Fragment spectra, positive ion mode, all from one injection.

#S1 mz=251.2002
151.111 100 C10H15O+
57.071 97 C4H9+
85.065 46 C5H9O+
133.101 45 C10H13+
80.948 32
95.086 24 C7H11+
165.127 24 C11H17O+
81.070 20 C6H9+
93.070 19 C7H9+
147.117 18 C11H15+
Annotation?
Composition C16H27O2+; not identified further. (p = 1.00). tR 5.6 min.

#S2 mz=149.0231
149.023 100 C8H5O3+ precursor
121.028 23 C7H5O2+
128.019 14
100.025 7
105.034 4 C7H5O+
65.039 4 C5H5+
80.948 3
93.034 3 C6H5O+
110.009 2
111.044 2
Identity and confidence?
Composition C8H5O3+; not identified further. May be an in-source fragment. (p = 1.00). tR 5.7 min.

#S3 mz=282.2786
282.279 100 C18H36NO+ precursor
57.071 78 C4H9+
83.086 44 C6H11+
165.127 39
240.269 38 C16H34N+
69.070 33 C5H9+
71.086 30 C5H11+
169.922 21
95.086 20 C7H11+
171.920 20
Which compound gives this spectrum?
Composition C18H36NO+; not identified further. May be an in-source fragment. (p = 1.00). tR 5.8 min.

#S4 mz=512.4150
89.060 100 C4H9O2+
133.086 72 C6H13O3+
327.201 35
177.112 14 C8H17O4+
328.204 6
90.063 4
134.089 4
239.148 3
283.174 3
221.138 3
Identity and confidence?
C26H58NO8+; most likely C26H54O8 as [M+NH4]+. No structure assigned. Class: Organooxygen compounds. (p = 0.96). tR 5.9 min.
Possible structures for C26H54O8 [M+NH4]+ (probability): Dodecylheptaglycol, CCCCCCCCCCCCOCCOCCOCCOCCOCCOCCOCCO (30%); CCCCCCCCCCC(C)OCCOCCOCCOCCOCCOCCOCCO (in silico) (5%); other (65%)

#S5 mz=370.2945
227.127 100 C12H19O4+
121.065 85 C8H9O+
165.091 66 C10H13O2+
71.086 51 C5H11+
89.060 47
85.102 38 C6H13+
90.977 36
133.086 30
57.071 30 C4H9+
228.131 17
Which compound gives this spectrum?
C21H40NO4+; most likely C21H36O4 as [M+NH4]+. No structure assigned. Class: Phenol ethers. (p = 0.96). tR 5.9 min.
Possible structures for C21H36O4 [M+NH4]+ (probability): CCCCCCC(C)(C)c1ccc(OCCOCCOCCO)cc1 (30%); other (70%)

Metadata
Acquired on: Q Exactive
Study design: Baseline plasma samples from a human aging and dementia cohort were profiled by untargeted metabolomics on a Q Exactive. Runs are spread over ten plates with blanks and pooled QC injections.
Run type: blank
Project: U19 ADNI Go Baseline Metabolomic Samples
Keywords: plasma
